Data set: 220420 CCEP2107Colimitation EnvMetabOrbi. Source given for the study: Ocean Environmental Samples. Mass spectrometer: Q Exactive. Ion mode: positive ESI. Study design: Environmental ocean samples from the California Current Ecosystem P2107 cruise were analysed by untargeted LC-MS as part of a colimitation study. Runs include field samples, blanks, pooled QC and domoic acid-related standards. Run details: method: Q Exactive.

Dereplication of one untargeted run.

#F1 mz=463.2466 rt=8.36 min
strong (>30%): 79.0546 [C6H7+] 81.0702 [C6H9+] 83.0493 [C5H7O+] 91.0544 [C7H7+] 93.0701 [C7H9+] 95.0857 [C7H11+] 105.0701 [C8H9+] 107.0857 [C8H11+] 117.0700 [C9H9+] 119.0857 [C9H11+] 121.1014 131.0857 [C10H11+] 133.1013 145.1014 159.1172 [C12H15+] 205.1226 [C13H17O2+] 223.1326 [C13H19O3+]
medium (5-30%): 135.0808
Result: Level 4: C24H40O6 | [M+K]+.

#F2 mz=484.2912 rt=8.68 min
strong (>30%): 101.0599 [C5H9O2+]
medium (5-30%): 395.2220 [C25H31O4+ (loss of H11NO4)] 413.2329 [C25H33O5+ (loss of H9NO3)] 431.2441 [C25H35O6+ (loss of 2 H2O + NH3)] 449.2573
weak (<5%): 107.0859 135.0807 367.1190 385.2398 467.2635
Result: C25H42NO8+; most likely C25H38O8 as [M+NH4]+. No structure assigned. (p = 0.94)

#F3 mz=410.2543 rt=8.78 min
strong (>30%): 93.0699 [C7H9+] 107.0856 [C8H11+] 109.1013 [C8H13+] 119.0858 [C9H11+] 121.1012 133.1011 315.1592 [C19H23O4+ (loss of C3H13NO2)] 315.1964 [C20H27O3+ (loss of C2H9NO3)] 329.2122 [C21H29O3+ (loss of CH7NO3)] 333.1698 [C19H25O5+ (loss of C3H11NO)] 343.1535 343.1914 [C21H27O4+ (loss of CH9NO2)] 347.1857 [C20H27O5+ (loss of C2H9NO)] 357.2066 [C22H29O4+ (loss of 2 H2O + NH3)] 361.1646 375.1792 375.2177 [C22H31O5+ (loss of H2O + NH3)] 393.1880
Result: C22H36NO6+; most likely C22H32O6 as [M+NH4]+. No structure assigned. (p = 0.96)

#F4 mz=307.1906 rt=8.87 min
strong (>30%): 81.0701 [C6H9+] 93.0700 [C7H9+] 95.0856 [C7H11+] 107.0857 [C8H11+] 109.1012 [C8H13+ (loss of C10H14O4)] 119.0858 [C9H11+ (loss of C9H16O4)] 121.1012 133.1012 149.0599 [C9H9O2+ (loss of C9H18O2)] 159.1170 [C12H15+ (loss of C6H12O4)] 187.1120 [C13H15O+ (loss of C5H12O3)] 229.1228 231.1383 247.1322 261.1850 [C17H25O2+ (loss of CH2O2)] 271.1695 [C18H23O2+ (loss of 2 H2O)] 289.1801 [C18H25O3+ (loss of H2O)] 307.1905 [C18H27O4+ precursor]
Result: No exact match. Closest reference: 12,15-dihydroxy-7-methyl-8-oxabicyclo[11.3.0]hexadeca-2,10-dien-9-one, CC1CCCC=CC2CC(O)CC2C(O)C=CC(=O)O1 ([M+H-H2O]+ 263.1642), shifted by +44.0262 (+C2H4O). That gives C18H27O4+. The scaffold is a hypothesis.

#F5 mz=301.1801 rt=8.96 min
strong (>30%): 283.1694 [C19H23O2+ (loss of H2O)] 301.1798 [C19H25O3+ precursor]
medium (5-30%): 95.0856 [C7H11+] 107.0856 [C8H11+ (loss of C11H14O3)] 119.0857 [C9H11+ (loss of C10H14O3)] 121.1013 123.1169 133.1012 135.0804 151.1119 [C10H15O+ (loss of C9H10O2)] 185.0963 [C13H13O+ (loss of C6H12O2)] 195.1169 [C15H15+ (loss of C4H10O3)] 197.1327 [C15H17+ (loss of C4H8O3)] 199.1119 237.1641 [C18H21+ (loss of CH2O2 + H2O)] 241.1222 255.1748 [C18H23O+ (loss of CH2O2)] 265.1592 [C19H21O+ (loss of 2 H2O)]
Result: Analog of 3,8,12,16-tetramethyl-7,18-dioxatricyclo[13.3.0.06,8]octadeca-2,11,15-trien-17-one (CC1=CCCC2(C)OC2CCC(C)=CC2OC(=O)C(C)=C2CC1); mass difference -16.0313, -CH4. Ion C19H25O3+, neutral C19H24O3. The link is tentative.

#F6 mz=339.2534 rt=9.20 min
strong (>30%): 81.0702 [C6H9+] 93.0700 [C7H9+] 95.0857 [C7H11+] 105.0700 [C8H9+] 107.0857 [C8H11+] 119.0857 [C9H11+] 131.0857 [C10H11+] 145.1013 159.1172 [C12H15+ (loss of C8H20O4)] 161.1327 [C12H17+ (loss of C8H18O4)] 173.0965 [C12H13O+ (loss of C8H22O3)] 173.1327 [C13H17+ (loss of C7H18O4)] 185.1327 [C14H17+ (loss of C6H18O4)] 187.1484 265.1584 273.2216 [C19H29O+ (loss of CH6O3)] 285.2215 [C20H29O+ (loss of 3 H2O)] 303.2321 [C20H31O2+ (loss of 2 H2O)]
Result: Ion formula C20H35O4+; adduct and structure open. (p = 1.00)

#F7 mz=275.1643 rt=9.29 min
strong (>30%): 215.1075 [C14H15O2+ (loss of C3H8O)] 215.1434 [C15H19O+ (loss of C2H4O2)] 257.1543 [C17H21O2+ (loss of H2O)] 275.1643 [C17H23O3+ precursor]
medium (5-30%): 91.0544 [C7H7+ (loss of C10H16O3)] 107.0856 [C8H11+ (loss of C9H12O3)] 109.0650 [C7H9O+ (loss of C10H14O2)] 119.0858 [C9H11+ (loss of C8H12O3)] 133.1012 145.1014 147.1170 [C11H15+ (loss of C6H8O3)] 157.1015 [C12H13+ (loss of C5H10O3)] 159.1170 [C12H15+ (loss of C5H8O3)] 173.1327 [C13H17+ (loss of C4H6O3)] 187.1119 [C13H15O+ (loss of C4H8O2)] 201.1272 [C14H17O+ (loss of C3H6O2)] 229.1588 [C16H21O+ (loss of CH2O2)] 243.1378 [C16H19O2+ (loss of CH4O)]
Result: Ion formula C17H23O3+; adduct and structure open. (p = 1.00)

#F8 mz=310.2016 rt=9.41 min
strong (>30%): 265.1801 [C16H25O3+ (loss of CH3NO)]
medium (5-30%): 233.1540 [C15H21O2+ (loss of C2H7NO2)] 247.1696 [C16H23O2+ (loss of CH5NO2)] 261.1488 [C16H21O3+ (loss of CH7NO)] 275.1645 [C17H23O3+ (loss of H2O + NH3)] 293.1749 [C17H25O4+ (loss of NH3)]
weak (<5%): 159.1169 191.1068 [C12H15O2+ (loss of C5H13NO2)] 250.1441 275.2007
Result: Ion formula C17H28NO4+; adduct and structure open. (p = 0.99)

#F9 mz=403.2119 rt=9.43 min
strong (>30%): 82.0654 121.0650 [C8H9O+] 135.0806 144.0656 147.0806 [C10H11O+] 158.0815
medium (5-30%): 93.0701 [C7H9+] 100.0758 105.0700 [C8H9+] 107.0858 [C8H11+] 115.0755 [C6H11O2+] 119.0855 [C9H11+] 133.0648 [C9H9O+] 145.0650 [C10H9O+] 349.1795 [C23H25O3+ (loss of 3 H2O)] 367.1906 [C23H27O4+ (loss of 2 H2O)] 385.1982 403.2081 [C23H31O6+ precursor]
Result: Ion formula C23H31O6+; adduct and structure open. (p = 0.94).
Possible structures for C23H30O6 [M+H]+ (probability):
- Cortisone acetate, CC(=O)OCC(=O)C1(O)CCC2C3CCC4=CC(=O)CCC4(C)C3C(=O)CC21C, p=6%
- CC(=O)OCC(O)C1(O)CCC2C3CCC4=CC(=O)C=CC4(C)C3C(=O)CC21C, p=4%
- CC(=O)OC1=CC(=O)C=C2CCC3C(CCC4(C)C3CCC4(O)C(=O)CO)C21C, p=4%
- other, p=86%

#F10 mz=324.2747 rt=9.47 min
strong (>30%): 89.0599 [C4H9O2+] 133.0862 195.1229 [C8H19O5+ (loss of C8H19N)] 289.1801 307.1907 307.2491 [C16H35O5+ (loss of NH3)]
medium (5-30%): 95.0855 [C7H11+] 99.0443 [C5H7O2+] 107.0857 [C8H11+] 119.0856 [C9H11+] 121.1011 133.1013 153.0911 [C9H13O2+ (loss of C7H25NO3)] 261.1851 264.1959 271.1697 289.2166 307.1534
Result: C16H38NO5+; most likely C16H34O5 as [M+NH4]+. No structure assigned. (p = 0.96).
Possible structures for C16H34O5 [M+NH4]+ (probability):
- CCCCCCCCOCCOCCOCCOCCO, p=13%
- other, p=87%

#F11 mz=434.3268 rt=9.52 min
strong (>30%): 112.1123 [C7H14N+] 434.3279 [C26H44NO4+ precursor]
medium (5-30%): 85.0650 [C5H9O+] 93.0701 [C7H9+] 95.0492 [C6H7O+] 95.0857 [C7H11+] 107.0858 [C8H11+] 109.0649 [C7H9O+] 119.0857 [C9H11+] 123.0807 [C8H11O+] 133.1013 145.1015 157.1013 [C12H13+] 159.1170 [C12H15+] 385.2049 399.2142 416.3184 417.2296
Result: Ion formula C26H44NO4+; adduct and structure open. (p = 1.00)

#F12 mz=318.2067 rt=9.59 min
strong (>30%): 283.1697 [C19H23O2+ (loss of H2O + NH3)]
medium (5-30%): 119.0858 [C9H11+ (loss of C10H17NO3)] 171.1170 [C13H15+ (loss of C6H13NO3)] 185.0963 [C13H13O+ (loss of C6H15NO2)] 186.1042 199.1120 [C14H15O+ (loss of C5H13NO2)] 227.1074 241.1593 [C17H21O+ (loss of C2H7NO2)] 255.1748 [C18H23O+ (loss of CH5NO2)] 301.1801 [C19H25O3+ (loss of NH3)]
weak (<5%): 157.1014 [C12H13+ (loss of C7H15NO3)] 159.0808 163.0756 [C10H11O2+ (loss of C9H17NO)] 181.1013 197.1327 213.1275 241.1230 318.2102 [C19H28NO3+ precursor]
Result: Ion formula C19H28NO3+; adduct and structure open. (p = 1.00)

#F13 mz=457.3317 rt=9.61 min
strong (>30%): 83.0857 [C6H11+] 95.0857 [C7H11+] 107.0857 [C8H11+] 121.1014 149.0236 [C8H5O3+] 277.1795 [C17H25O3+ (loss of C12H20O)] 439.3232 457.3330 [C29H45O4+ precursor]
medium (5-30%): 81.0702 [C6H9+] 93.0701 [C7H9+] 97.1014 [C7H13+] 105.0700 [C8H9+] 109.1013 [C8H13+] 119.0857 [C9H11+] 135.0807 145.1015 151.0754 [C9H11O2+] 421.3142
Result: Ion formula C29H45O4+; adduct and structure open. (p = 1.00)

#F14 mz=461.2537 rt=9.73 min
strong (>30%): 93.0700 [C7H9+] 107.0857 [C8H11+] 121.1013 149.0964 [C10H13O+] 425.2317 [C26H33O5+ (loss of 2 H2O)] 443.2408 461.2556 [C26H37O7+ precursor]
medium (5-30%): 81.0702 [C6H9+] 95.0856 [C7H11+] 105.0700 [C8H9+] 109.0649 [C7H9O+] 109.1013 [C8H13+] 119.0856 [C9H11+] 133.1011 145.1013 147.1170 [C11H15+] 167.1070 [C10H15O2+] 233.1168 [C14H17O3+]
Result: Ion formula C26H37O7+; adduct and structure open. (p = 1.00)

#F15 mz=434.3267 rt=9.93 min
strong (>30%): 112.1123 [C7H14N+] 434.3292 [C26H44NO4+ precursor]
medium (5-30%): 81.0701 [C6H9+] 85.0650 [C5H9O+] 93.0701 [C7H9+] 95.0857 [C7H11+] 105.0700 [C8H9+] 107.0858 [C8H11+] 109.0651 [C7H9O+] 109.1014 [C8H13+] 119.0858 [C9H11+] 121.1011 133.1014 135.0806 159.1168 [C12H15+] 385.2005 399.2610 416.3187
Result: Ion formula C26H44NO4+; adduct and structure open. (p = 0.99)

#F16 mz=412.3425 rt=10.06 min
strong (>30%): 85.1014 [C6H13+] 301.2529 [C21H33O+ (loss of C3H13NO3)] 313.2529 [C22H33O+ (loss of C2H13NO3)] 331.2635 [C22H35O2+ (loss of C2H11NO2)] 349.2743 [C22H37O3+ (loss of C2H9NO)]
medium (5-30%): 95.0856 [C7H11+] 107.0857 [C8H11+] 109.1014 [C8H13+] 119.0857 [C9H11+] 121.1013 133.1012 145.1013 159.1170 [C12H15+] 173.1326 [C13H17+] 175.1483 [C13H19+] 187.1484 [C14H19+] 319.2636 [C21H35O2+ (loss of C3H11NO2)] 367.2843 [C22H39O4+ (loss of C2H7N)]
Result: Ion formula C24H46NO4+; adduct and structure open. (p = 0.91)

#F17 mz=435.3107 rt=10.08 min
strong (>30%): 95.0856 [C7H11+] 137.1326 [C10H17+] 173.1327 [C13H17+]
medium (5-30%): 81.0701 [C6H9+] 107.0856 [C8H11+] 109.1013 [C8H13+] 119.0858 [C9H11+] 121.1013 131.0857 [C10H11+] 133.1013 145.1014 155.1432 [C10H19O+] 171.1169 [C13H15+] 185.1325 [C14H17+] 187.1483 [C14H19+] 197.1326 [C15H17+] 381.2798 [C26H37O2+ (loss of 3 H2O)] 399.2921
Result: Ion formula C26H43O5+; adduct and structure open. (p = 0.99)

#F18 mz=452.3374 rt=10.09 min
strong (>30%): 81.0702 [C6H9+] 95.0856 [C7H11+] 107.0857 [C8H11+] 109.1013 [C8H13+] 119.0855 [C9H11+] 121.1013 133.1014 137.1327 [C10H17+] 173.1326 [C13H17+] 399.2919
medium (5-30%): 93.0702 [C7H9+] 95.0492 [C6H7O+] 131.0856 [C10H11+] 135.0807 145.1014 147.1169 [C11H15+] 171.1169 [C13H15+] 185.1324 [C14H17+]
Result: Ion formula C26H46NO5+; adduct and structure open. (p = 1.00)

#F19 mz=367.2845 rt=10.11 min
strong (>30%): 85.1014 [C6H13+] 301.2528 [C21H33O+ (loss of CH6O3)]
medium (5-30%): 95.0856 [C7H11+] 105.0700 [C8H9+] 107.0856 [C8H11+] 109.1013 [C8H13+] 119.0857 [C9H11+] 121.1012 133.1013 145.1013 159.1170 [C12H15+] 173.1327 [C13H17+ (loss of C9H22O4)] 175.1483 [C13H19+ (loss of C9H20O4)] 187.1483 [C14H19+ (loss of C8H20O4)] 199.1483 [C15H19+ (loss of C7H20O4)] 201.1640 [C15H21+ (loss of C7H18O4)] 313.2527 [C22H33O+ (loss of 3 H2O)] 331.2635 [C22H35O2+ (loss of 2 H2O)]
Result: Ion formula C22H39O4+; adduct and structure open. (p = 1.00)

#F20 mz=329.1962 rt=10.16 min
strong (>30%): 107.0856 [C8H11+] 135.0806 153.0912 [C9H13O2+ (loss of C8H16O4)] 163.0755 [C10H11O2+ (loss of C7H18O4)] 209.1538 [C13H21O2+ (loss of C4H8O4)]
medium (5-30%): 109.1013 [C8H13+] 111.0442 [C6H7O2+] 125.0963 [C8H13O+] 137.0963 [C9H13O+ (loss of C8H16O5)] 167.1068 [C10H15O2+ (loss of C7H14O4)] 181.0862 [C10H13O3+ (loss of C7H16O3)] 195.1017 [C11H15O3+ (loss of C6H14O3)] 199.0965 [C10H15O4+ (loss of C7H14O2)] 209.0809 213.1118 [C11H17O4+ (loss of C6H12O2)] 237.1482 [C14H21O3+ (loss of C3H8O3)] 269.1747 [C15H25O4+ (loss of C2H4O2)]
weak (<5%): 177.0909 [C11H13O2+ (loss of C6H16O4)]
Result: C17H29O6+; most likely C17H28O6 as [M+H]+. No structure assigned. (p = 0.99)

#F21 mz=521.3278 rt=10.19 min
strong (>30%): 105.0701 [C8H9+]
medium (5-30%): 81.0701 [C6H9+] 93.0700 [C7H9+] 95.0492 [C6H7O+] 95.0857 [C7H11+] 107.0859 [C8H11+] 109.0649 [C7H9O+] 109.1015 [C8H13+] 119.0856 [C9H11+] 121.0648 [C8H9O+] 121.1013 123.0806 [C8H11O+] 133.1012 135.0803 145.1014 149.0965 [C10H13O+] 159.1172 [C12H15+] 163.1119 [C11H15O+]
Result: Best formula C33H44O5 as [M+H]+; not identified further.

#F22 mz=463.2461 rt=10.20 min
strong (>30%): 89.0598 145.1224 [C8H17O2+]
medium (5-30%): 81.0701 [C6H9+] 83.0856 [C6H11+] 85.0649 [C5H9O+] 95.0856 [C7H11+] 105.0698 [C8H9+] 107.0855 [C8H11+] 109.0648 [C7H9O+] 109.1013 [C8H13+] 119.0855 [C9H11+] 121.1013 123.1168 [C9H15+] 133.1013 135.0807 145.1013 159.1167 [C12H15+] 463.2398
Result: C24H40KO6+; most likely C24H40O6 as [M+K]+. No structure assigned. Likely class: Prenol lipids. (p = 0.90)

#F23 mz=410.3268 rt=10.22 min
strong (>30%): 309.2791 [C20H37O2+ (loss of C4H7NO2)]
medium (5-30%): 81.0701 [C6H9+] 83.0857 [C6H11+] 85.1013 [C6H13+] 95.0856 [C7H11+] 97.1013 [C7H13+] 173.1326 [C13H17+] 185.1326 [C14H17+] 311.2369 [C22H31O+ (loss of C2H13NO3)] 329.2477 [C22H33O2+ (loss of C2H11NO2)] 347.2585 [C22H35O3+ (loss of C2H9NO)]
weak (<5%): 89.0598 107.0856 [C8H11+] 109.1013 [C8H13+] 119.0857 121.1014 199.1483 [C15H19+] 217.1590 [C15H21O+ (loss of C9H23NO3)]
Result: Best ion formula, uncertain: C24H44NO4+. (p = 0.84)

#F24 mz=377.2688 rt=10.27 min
strong (>30%): 81.0701 [C6H9+] 93.0702 [C7H9+] 95.0856 [C7H11+] 97.1014 [C7H13+] 105.0700 [C8H9+] 107.0856 [C8H11+] 109.1013 [C8H13+] 119.0859 [C9H11+] 121.1013 133.1012 145.1013 147.1170 [C11H15+] 157.1016 [C12H13+] 159.1174 [C12H15+] 171.1171 [C13H15+] 173.1328 [C13H17+] 175.1118 [C12H15O+] 185.1329 [C14H17+ (loss of C9H20O4)]
Result: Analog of terpestacin (CC1=CCC2(C)C(=O)C(=O)C(=C(C)CO)C2CCC(C)C(O)CCC(C)=CCC1); mass difference -26.0157, -C2H2. So [M+H]+ of C23H36O4. The link is tentative.

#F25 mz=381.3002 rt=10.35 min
strong (>30%): 81.0701 [C6H9+] 93.0700 [C7H9+] 95.0857 [C7H11+] 105.0701 [C8H9+] 107.0857 [C8H11+] 109.1013 [C8H13+] 119.0859 [C9H11+] 121.1015 131.0862 [C10H11+] 133.1012 135.0807 145.0428 145.1015 157.1017 [C12H13+] 159.1174 [C12H15+] 173.1325 [C13H17+] 315.2675 345.2780
Result: C23H41O4+; most likely C23H40O4 as [M+H]+. No structure assigned. (p = 0.84)

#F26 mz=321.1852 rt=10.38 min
strong (>30%): 85.1014 [C6H13+] 86.1047 105.0700 [C8H9+] 119.0857 [C9H11+] 176.0707 177.0743
medium (5-30%): 81.0701 [C6H9+] 91.0545 [C7H7+] 95.0856 [C7H11+] 107.0857 [C8H11+] 109.1011 [C8H13+] 121.1012 133.1013 135.1171 [C10H15+ (loss of C12H10O2)] 147.1174 [C11H15+ (loss of C11H10O2)] 149.0237 303.2320 321.1836 [C22H25O2+ precursor]
Result: Ion formula C22H25O2+; adduct and structure open. Possibly formed in the source. (p = 0.96)

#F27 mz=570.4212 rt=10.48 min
strong (>30%): 227.2009 [C14H27O2+]
medium (5-30%): 81.0701 [C6H9+] 89.0598 [C4H9O2+] 93.0701 [C7H9+] 95.0491 [C6H7O+] 95.0856 [C7H11+] 105.0702 [C8H9+] 107.0858 [C8H11+] 109.0649 [C7H9O+] 109.1014 [C8H13+] 119.0857 [C9H11+] 121.1013 133.0860 133.1012 135.0805 147.1172 [C11H15+] 149.0965 [C10H13O+] 171.1170 [C13H15+]
Result: C28H60NO10+; most likely C28H56O10 as [M+NH4]+. No structure assigned. (p = 0.96).
Possible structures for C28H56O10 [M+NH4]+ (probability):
- CCCCCCCCCCCC(=O)OCCOCCOCCOCCOCCOCCOCCOCCO, p=49%
- other, p=51%

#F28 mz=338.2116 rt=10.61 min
strong (>30%): 294.2220 [C21H28N+ (loss of CO2)] 320.2013 [C22H26NO+ (loss of H2O)] 338.2126 [C22H28NO2+ precursor]
medium (5-30%): 187.1476 [C14H19+ (loss of C8H9NO2)] 302.1907 [C22H24N+ (loss of 2 H2O)]
weak (<5%): 246.1285 287.1679 292.2059 [C21H26N+ (loss of CH2O2)]
Result: Ion formula C22H28NO2+; adduct and structure open. (p = 1.00)

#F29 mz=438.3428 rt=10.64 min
strong (>30%): 87.0443 [C4H7O2+] 89.0599 [C4H9O2+] 103.0391 [C4H7O3+] 121.0860 131.0705 [C6H11O3+] 133.0861 207.1229 [C9H19O5+] 235.1177 [C10H19O6+] 253.1286 [C10H21O7+ (loss of C12H27N)]
medium (5-30%): 85.1014 [C6H13+] 95.0857 [C7H11+] 103.0755 [C5H11O2+] 107.0857 [C8H11+] 109.1012 [C8H13+] 125.0961 [C8H13O+] 147.0658 [C6H11O4+] 151.0969 [C6H15O4+] 239.1482
Result: C22H48NO7+; most likely C22H44O7 as [M+NH4]+. No structure assigned. (p = 0.97)

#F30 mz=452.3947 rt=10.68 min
strong (>30%): 89.0599 133.0860 239.1490 [C10H23O6+]
medium (5-30%): 81.0700 [C6H9+] 85.1012 [C6H13+] 95.0854 [C7H11+] 99.0443 [C5H7O2+] 107.0856 [C8H11+] 109.1012 [C8H13+] 125.0961 [C8H13O+] 177.1120 195.1219 347.0651 375.0607 407.3396 452.3936 [C24H54NO6+ precursor]
weak (<5%): 103.0752 [C5H11O2+] 151.0965 [C6H15O4+]
Result: C24H54NO6+; most likely C24H50O6 as [M+NH4]+. No structure assigned. Likely class: Organooxygen compounds. (p = 0.90).
Possible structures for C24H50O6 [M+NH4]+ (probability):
- CCCCCCCCCCCCCCOCCOCCOCCOCCOCCO, p=30%
- CCCCCCCCCCCCC(C)OCCOCCOCCOCCOCCO (in silico), p=6%
- CCCCCCCCCCCC(CC)OCCOCCOCCOCCOCCO (in silico), p=3%
- other, p=61%

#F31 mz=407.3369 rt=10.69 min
strong (>30%): 89.0599 133.0861
medium (5-30%): 81.0701 [C6H9+] 85.1013 [C6H13+] 93.0697 [C7H9+] 95.0859 [C7H11+] 107.0856 [C8H11+] 109.1012 [C8H13+] 119.0856 [C9H11+] 121.1013 123.1172 [C9H15+] 133.1019 135.0801 145.1012 159.1165 [C12H15+] 177.1121 195.1216 239.1492 [C10H23O6+ (loss of C12H24)]
Result: C22H47O6+; most likely C22H46O6 as [M+H]+. No structure assigned. Likely class: Organooxygen compounds. (p = 0.99)

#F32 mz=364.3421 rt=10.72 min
strong (>30%): 89.0599 151.0967 [C6H15O4+]
medium (5-30%): 85.1014 [C6H13+] 86.1046 90.0632 103.0755 [C5H11O2+] 107.0703 [C4H11O3+] 133.0861 195.1230 196.1264
weak (<5%): 87.0442 87.0807 [C5H11O+] 134.0892 251.1758 252.1788 349.0578
Result: C20H46NO4+; most likely C20H42O4 as [M+NH4]+. No structure assigned. Likely class: Organooxygen compounds. (p = 0.93).
Possible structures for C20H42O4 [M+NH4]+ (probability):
- 2-[2-(2-tetradecoxyethoxy)ethoxy]ethanol, CCCCCCCCCCCCCCOCCOCCOCCO, p=59%
- other, p=41%
